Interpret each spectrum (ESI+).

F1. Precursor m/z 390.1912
79.055 160 C6H7+
81.070 189 C6H9+
90.055 266
91.054 276 C7H7+
93.070 216 C7H9+
95.086 179 C7H11+
105.070 168 C8H9+
107.086 208 C8H11+
119.086 163 C9H11+
131.086 195 C10H11+
133.101 182 C10H13+
157.101 153 C12H13+
171.117 152 C13H15+
207.102 999 C12H15O3+
Annotation: Composition C21H28NO6+; not identified further. It comes off at 603 s.

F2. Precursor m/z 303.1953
81.070 177 C6H9+
93.070 158 C7H9+
95.086 166 C7H11+
97.065 262 C6H9O+
107.086 158 C8H11+
135.080 175 C9H11O+
137.060 999 C8H9O2+
159.117 132 C12H15+
161.133 223 C12H17+
173.132 172 C13H17+
239.179 123 C18H23+
267.174 128 C19H23O+
285.185 207 C19H25O2+
303.196 982 C19H27O3+ (precursor)
Annotation: Composition C19H27O3+; not identified further. Class: Steroids and steroid derivatives. It comes off at 614 s.

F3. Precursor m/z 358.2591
81.070 42 C6H9+
111.044 88 C6H7O2+
137.060 598 C8H9O2+
147.117 45 C11H15+
161.096 40
161.132 40
175.112 43 C12H15O+
217.195 68 C16H25+
227.180 35
245.190 115 C17H25O+
263.200 123 C17H27O2+
291.195 999 C18H27O3+
309.206 368 C18H29O4+
323.221 39
Annotation: Composition C19H36NO5+; not identified further. It comes off at 616 s.

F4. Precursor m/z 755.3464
111.044 188 C6H7O2+
129.055 51 C6H9O3+
169.048 62 C6H10NaO4+
183.063 134 C7H12NaO4+
201.112 185 C10H17O4+
209.079 51 C9H14NaO4+
223.095 58 C10H16NaO4+
355.136 98 C15H24NaO8+
369.152 288 C16H26NaO8+
395.168 55 C18H28NaO8+
409.182 164 C19H30NaO8+
555.242 204
595.275 102
755.345 999 C35H56NaO16+ (precursor)
Annotation: Ion C35H56NaO16+, likely [M+Na]+ of C35H56O16; structure open. It comes off at 621 s.

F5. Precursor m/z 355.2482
81.070 116 C6H9+
95.085 96 C7H11+
109.101 72 C8H13+
111.044 132 C6H7O2+
121.101 62 C9H13+
137.060 889 C8H9O2+
147.117 66 C11H15+
161.096 66 C11H13O+
175.112 69 C12H15O+
231.210 78 C17H27+
259.205 136 C18H27O+
277.216 147 C18H29O2+
305.211 999 C19H29O3+
323.222 361 C19H31O4+
Annotation: Composition C20H35O5+; not identified further. It comes off at 629 s.

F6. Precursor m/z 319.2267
81.070 445 C6H9+
93.070 444 C7H9+
95.086 569 C7H11+
105.070 416 C8H9+
107.086 502 C8H11+
109.101 461 C8H13+
119.085 511 C9H11+
121.101 433 C9H13+
133.101 426 C10H13+
147.117 417 C11H15+
217.159 516 C15H21O+
263.164 999 C16H23O3+
287.161 404
301.216 529 C20H29O2+
Annotation: Composition C20H31O3+; not identified further. It comes off at 631 s.

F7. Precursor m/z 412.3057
107.086 292 C8H11+
109.065 302 C7H9O+
123.080 245 C8H11O+
125.096 516 C8H13O+
193.122 214 C12H17O2+
195.138 999 C12H19O2+
291.195 369
323.221 331 C19H31O4+
345.243 211 C22H33O3+
348.254 811 C21H34NO3+
362.270 589 C22H36NO3+
377.269 561 C23H37O4+
380.280 547 C22H38NO4+
394.348 464
Annotation: Composition C23H42NO5+; not identified further. It comes off at 631 s.

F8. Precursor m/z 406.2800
81.070 66 C6H9+
93.070 51 C7H9+
95.085 72 C7H11+
107.086 42 C8H11+
109.101 47 C8H13+
117.054 34
119.086 41 C9H11+
121.101 36
129.018 991 C5H5O4+
133.101 34
149.096 34
157.013 83 C6H5O5+
185.081 999 C9H13O4+
259.154 287 C13H23O5+
Annotation: Ion C20H40NO7+, likely [M+NH4]+ of C20H36O7; structure open. Class: Carboxylic acids and derivatives. It comes off at 632 s.
Candidates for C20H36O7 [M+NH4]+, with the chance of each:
- CCCCCCOC(=O)C(O)(CC(=O)OCCCC)CC(=O)OCCCC 0.28
- CCCCCCOC(=O)CC(O)(CC(=O)OCCCC)C(=O)OCCCC (in silico) 0.15
- tributyl 2-ethoxypropane-1,2,3-tricarboxylate, CCCCOC(=O)CC(CC(=O)OCCCC)(OCC)C(=O)OCCCC 0.04
- none of these 0.53

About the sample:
Source given for the study: environmental samples
Instrument: Q Exactive
Setting: coral reef, Moorea
Material: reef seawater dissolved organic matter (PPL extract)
Extract: solid-phase extraction (PPL)
Data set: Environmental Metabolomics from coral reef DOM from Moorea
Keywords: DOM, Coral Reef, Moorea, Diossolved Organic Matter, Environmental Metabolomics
